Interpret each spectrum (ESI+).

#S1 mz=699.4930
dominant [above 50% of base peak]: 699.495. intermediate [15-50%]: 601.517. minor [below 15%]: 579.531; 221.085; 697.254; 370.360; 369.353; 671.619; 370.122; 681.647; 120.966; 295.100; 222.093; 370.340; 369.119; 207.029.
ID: Likely formula C37H73O8P ([M+Na]+, ion C37H73NaO8P+). tR 513 s.
Annotated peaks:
- 699.495: C37H73NaO8P+ precursor
- 601.517: C37H70NaO4+
- 579.531: C35H72NaO4+
- 369.353: C27H45+

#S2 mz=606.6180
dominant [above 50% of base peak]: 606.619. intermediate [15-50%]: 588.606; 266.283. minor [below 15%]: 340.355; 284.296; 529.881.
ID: The ion is C40H80NO2+. Class: Sphingolipids. tR 514 s.
Annotated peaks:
- 606.619: C40H80NO2+ precursor
- 588.606: C40H78NO+
- 340.355: C22H46NO+
- 284.296: C18H38NO+
- 266.283: C18H36N+

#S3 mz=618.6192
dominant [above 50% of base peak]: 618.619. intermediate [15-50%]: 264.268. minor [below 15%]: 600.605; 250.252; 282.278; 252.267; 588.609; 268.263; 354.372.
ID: The ion is C41H80NO2+. Class: Sphingolipids. tR 519 s.
Annotated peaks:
- 618.619: C41H80NO2+ precursor
- 600.605: C41H78NO+
- 588.609: C40H78NO+
- 282.278: C18H36NO+
- 264.268: C18H34N+
- 252.267: C17H34N+
- 250.252: C17H32N+

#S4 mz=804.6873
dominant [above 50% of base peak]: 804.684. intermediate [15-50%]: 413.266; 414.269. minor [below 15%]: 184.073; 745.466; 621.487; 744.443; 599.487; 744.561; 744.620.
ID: Level 3: PC O-38:0 | C46H94NO7P | [M+H]+. tR 520 s.
Annotated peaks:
- 804.684: C46H95NO7P+ precursor
- 621.487: C34H70O7P+
- 184.073: C5H15NO4P+

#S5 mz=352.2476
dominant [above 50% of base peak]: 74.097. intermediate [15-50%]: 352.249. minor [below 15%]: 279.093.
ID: The ion is C20H34NO4+. tR 526 s.
Annotated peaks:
- 352.249: C20H34NO4+ precursor
- 74.097: C4H12N+

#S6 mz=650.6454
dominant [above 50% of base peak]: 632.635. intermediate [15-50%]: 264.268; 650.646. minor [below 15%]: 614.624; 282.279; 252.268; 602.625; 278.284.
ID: ceramide; Cer 18:1;O2/24:0; C42H83NO3; [M+H]+. Double-bond positions are not determined. tR 530 s.
Annotated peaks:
- 650.646: C42H84NO3+ precursor
- 632.635: C42H82NO2+
- 614.624: C42H80NO+
- 282.279: C18H36NO+
- 264.268: C18H34N+
- 252.268: C17H34N+

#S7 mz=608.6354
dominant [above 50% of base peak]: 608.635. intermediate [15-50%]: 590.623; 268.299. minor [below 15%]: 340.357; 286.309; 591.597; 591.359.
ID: Likely formula C40H81NO2 ([M+H]+, ion C40H82NO2+). Class: Fatty Acyls. tR 534 s.
Ranked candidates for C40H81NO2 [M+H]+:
- N-[(2S,3R)-3-hydroxyoctadecan-2-yl]docosanamide, CCCCCCCCCCCCCCCCCCCCCC(=O)NC(C)C(O)CCCCCCCCCCCCCCC (0.30)
- CCCCCCCCCCCCCCCCCCCCCC(=O)NC(CO)CCCCCCCCCCCCCCCC (in silico) (0.05)
- other (0.65)
Annotated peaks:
- 608.635: C40H82NO2+ precursor
- 590.623: C40H80NO+
- 340.357: C22H46NO+
- 286.309: C18H40NO+
- 268.299: C18H38N+

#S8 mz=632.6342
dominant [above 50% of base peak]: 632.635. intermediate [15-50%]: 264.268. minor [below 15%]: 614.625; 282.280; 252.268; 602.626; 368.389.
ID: The ion is C42H82NO2+. Class: Sphingolipids. tR 534 s.
Annotated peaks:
- 632.635: C42H82NO2+ precursor
- 614.625: C42H80NO+
- 602.626: C41H80NO+
- 282.280: C18H36NO+
- 264.268: C18H34N+
- 252.268: C17H34N+

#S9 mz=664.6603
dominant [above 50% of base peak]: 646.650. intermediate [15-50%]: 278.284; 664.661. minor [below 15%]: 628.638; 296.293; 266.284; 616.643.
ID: Likely formula C43H85NO3 ([M+H]+, ion C43H86NO3+). tR 540 s.
Annotated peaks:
- 664.661: C43H86NO3+ precursor
- 646.650: C43H84NO2+
- 628.638: C43H82NO+
- 296.293: C19H38NO+
- 278.284: C19H36N+

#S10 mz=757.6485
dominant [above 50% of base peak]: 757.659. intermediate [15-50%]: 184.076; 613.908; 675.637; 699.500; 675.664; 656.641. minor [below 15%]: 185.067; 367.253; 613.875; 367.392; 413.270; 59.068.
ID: No confident match or formula. tR 543 s.

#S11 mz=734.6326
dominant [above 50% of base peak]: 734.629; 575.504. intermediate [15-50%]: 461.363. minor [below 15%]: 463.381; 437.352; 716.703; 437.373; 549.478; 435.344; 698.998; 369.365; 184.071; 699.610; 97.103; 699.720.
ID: triacylglycerol; TG 42:3; C45H80O6; [M+NH4]+. Only the total of carbons and double bonds is known. tR 544 s.
Annotated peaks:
- 734.629: C45H84NO6+ precursor
- 575.504: C37H67O4+
- 461.363: C29H49O4+
- 437.352: C26H47NO4+•
- 435.344: C27H47O4+

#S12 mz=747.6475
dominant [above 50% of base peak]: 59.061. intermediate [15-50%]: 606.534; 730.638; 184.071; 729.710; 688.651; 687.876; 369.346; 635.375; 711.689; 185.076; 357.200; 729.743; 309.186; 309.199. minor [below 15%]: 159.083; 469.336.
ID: Unknown. tR 545 s.

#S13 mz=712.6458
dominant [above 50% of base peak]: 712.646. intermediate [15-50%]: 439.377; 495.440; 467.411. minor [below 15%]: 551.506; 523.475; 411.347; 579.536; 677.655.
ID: [M+NH4]+ of TG 40:0, C43H82O6 (rule-based lipid annotation). Sum composition; the individual chains are not resolved. tR 567 s.
Annotated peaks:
- 712.646: C43H86NO6+ precursor
- 579.536: C37H71O4+
- 551.506: C35H67O4+
- 523.475: C33H63O4+
- 495.440: C31H59O4+
- 467.411: C29H55O4+
- 439.377: C27H51O4+
- 411.347: C25H47O4+

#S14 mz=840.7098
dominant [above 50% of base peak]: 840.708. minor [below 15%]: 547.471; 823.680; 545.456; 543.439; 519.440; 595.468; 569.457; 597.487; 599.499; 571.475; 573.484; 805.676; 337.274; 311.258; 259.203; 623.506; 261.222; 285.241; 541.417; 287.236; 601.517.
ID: Lipid: TG 50:6 (C53H90O6, [M+NH4]+). Only the total of carbons and double bonds is known. tR 572 s.
Annotated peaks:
- 840.708: C53H94NO6+ precursor
- 823.680: C53H91O6+
- 623.506: C41H67O4+
- 601.517: C39H69O4+
- 599.499: C39H67O4+
- 597.487: C39H65O4+
- 595.468: C39H63O4+
- 573.484: C37H65O4+
- 571.475: C37H63O4+
- 569.457: C37H61O4+
- 547.471: C35H63O4+
- 545.456: C35H61O4+
- 543.439: C35H59O4+
- 519.440: C33H59O4+
- 337.274: C21H37O3+
- 311.258: C19H35O3+
- 287.236: C20H31O+
- 285.241: C17H33O3+
- 261.222: C18H29O+
- 259.203: C18H27O+

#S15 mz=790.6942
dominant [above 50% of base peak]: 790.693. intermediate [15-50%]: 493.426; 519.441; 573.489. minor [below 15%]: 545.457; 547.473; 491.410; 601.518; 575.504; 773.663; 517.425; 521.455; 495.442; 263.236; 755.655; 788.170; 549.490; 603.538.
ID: Level 3: TG 46:3 | C49H88O6 | [M+NH4]+. tR 575 s.
Annotated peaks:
- 790.693: C49H92NO6+ precursor
- 773.663: C49H89O6+
- 601.518: C39H69O4+
- 575.504: C37H67O4+
- 573.489: C37H65O4+
- 547.473: C35H63O4+
- 545.457: C35H61O4+
- 521.455: C33H61O4+
- 519.441: C33H59O4+
- 517.425: C33H57O4+
- 495.442: C31H59O4+
- 493.426: C31H57O4+
- 491.410: C31H55O4+

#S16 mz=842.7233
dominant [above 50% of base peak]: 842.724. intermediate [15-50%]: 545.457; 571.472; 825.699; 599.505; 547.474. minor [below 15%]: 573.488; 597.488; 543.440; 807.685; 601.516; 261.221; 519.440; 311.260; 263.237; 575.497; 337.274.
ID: triacylglycerol; TG 50:5; C53H92O6; [M+NH4]+. tR 580 s.
Annotated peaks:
- 842.724: C53H96NO6+ precursor
- 825.699: C53H93O6+
- 807.685: C53H91O5+
- 601.516: C39H69O4+
- 599.505: C39H67O4+
- 597.488: C39H65O4+
- 573.488: C37H65O4+
- 571.472: C37H63O4+
- 547.474: C35H63O4+
- 545.457: C35H61O4+
- 543.440: C35H59O4+
- 261.221: C18H29O+

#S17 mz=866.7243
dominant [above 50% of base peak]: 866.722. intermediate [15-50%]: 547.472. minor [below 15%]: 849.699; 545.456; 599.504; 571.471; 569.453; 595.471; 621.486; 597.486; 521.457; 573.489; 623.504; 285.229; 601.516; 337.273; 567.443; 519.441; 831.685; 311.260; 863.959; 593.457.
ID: triacylglycerol; TG 52:7; C55H92O6; [M+NH4]+. Only the total of carbons and double bonds is known. tR 580 s.
Annotated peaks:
- 866.722: C55H96NO6+ precursor
- 849.699: C55H93O6+
- 831.685: C55H91O5+
- 623.504: C41H67O4+
- 621.486: C41H65O4+
- 601.516: C39H69O4+
- 599.504: C39H67O4+
- 597.486: C39H65O4+
- 595.471: C39H63O4+
- 593.457: C39H61O4+
- 573.489: C37H65O4+
- 571.471: C37H63O4+
- 569.453: C37H61O4+
- 567.443: C37H59O4+
- 547.472: C35H63O4+
- 545.456: C35H61O4+
- 521.457: C33H61O4+
- 519.441: C33H59O4+
- 337.273: C21H37O3+

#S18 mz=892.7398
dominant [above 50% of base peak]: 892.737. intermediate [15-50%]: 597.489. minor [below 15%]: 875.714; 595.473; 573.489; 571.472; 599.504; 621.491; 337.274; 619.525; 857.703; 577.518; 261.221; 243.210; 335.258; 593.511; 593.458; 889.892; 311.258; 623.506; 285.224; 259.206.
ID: Lipid: TG 54:8 (C57H94O6, [M+NH4]+). Sum composition; the individual chains are not resolved. tR 581 s.
Annotated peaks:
- 892.737: C57H98NO6+ precursor
- 875.714: C57H95O6+
- 857.703: C57H93O5+
- 623.506: C41H67O4+
- 621.491: C41H65O4+
- 619.525: C39H71O5+
- 599.504: C39H67O4+
- 597.489: C39H65O4+
- 595.473: C39H63O4+
- 593.511: C37H69O5+
- 593.458: C39H61O4+
- 577.518: C37H69O4+
- 573.489: C37H65O4+
- 571.472: C37H63O4+
- 337.274: C21H37O3+
- 335.258: C21H35O3+
- 311.258: C19H35O3+
- 261.221: C18H29O+
- 243.210: C18H27+

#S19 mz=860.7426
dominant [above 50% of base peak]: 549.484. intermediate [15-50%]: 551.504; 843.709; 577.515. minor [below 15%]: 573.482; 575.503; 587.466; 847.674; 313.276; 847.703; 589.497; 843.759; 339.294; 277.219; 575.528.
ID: Likely formula C53H94O7 ([M+NH4]+, ion C53H98NO7+). tR 583 s.
Annotated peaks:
- 843.709: C53H95O7+
- 587.466: C37H63O5+
- 577.515: C37H69O4+
- 575.503: C37H67O4+
- 573.482: C37H65O4+
- 551.504: C35H67O4+
- 549.484: C35H65O4+

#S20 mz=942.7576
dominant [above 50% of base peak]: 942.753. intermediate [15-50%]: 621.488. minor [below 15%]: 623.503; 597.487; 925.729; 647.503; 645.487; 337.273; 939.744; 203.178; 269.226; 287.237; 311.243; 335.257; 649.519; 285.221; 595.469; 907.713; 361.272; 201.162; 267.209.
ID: Lipid: TG 58:11 (C61H96O6, [M+NH4]+). Sum composition; the individual chains are not resolved. tR 584 s.
Annotated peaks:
- 942.753: C61H100NO6+ precursor
- 925.729: C61H97O6+
- 907.713: C61H95O5+
- 649.519: C43H69O4+
- 647.503: C43H67O4+
- 645.487: C43H65O4+
- 623.503: C41H67O4+
- 621.488: C41H65O4+
- 597.487: C39H65O4+
- 595.469: C39H63O4+
- 361.272: C23H37O3+
- 337.273: C21H37O3+
- 335.257: C21H35O3+
- 287.237: C20H31O+
- 285.221: C20H29O+
- 269.226: C20H29+
- 203.178: C15H23+

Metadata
Organism: Homo sapiens
Study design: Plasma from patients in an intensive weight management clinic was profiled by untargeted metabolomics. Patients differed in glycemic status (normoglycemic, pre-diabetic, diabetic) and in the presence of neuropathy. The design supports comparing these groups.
Sample: method: reversed-phase LC-MS QTOF positive mode; material: plasma; neuropathy: Neuropathy; clinical group: Pre-diabetic
Study: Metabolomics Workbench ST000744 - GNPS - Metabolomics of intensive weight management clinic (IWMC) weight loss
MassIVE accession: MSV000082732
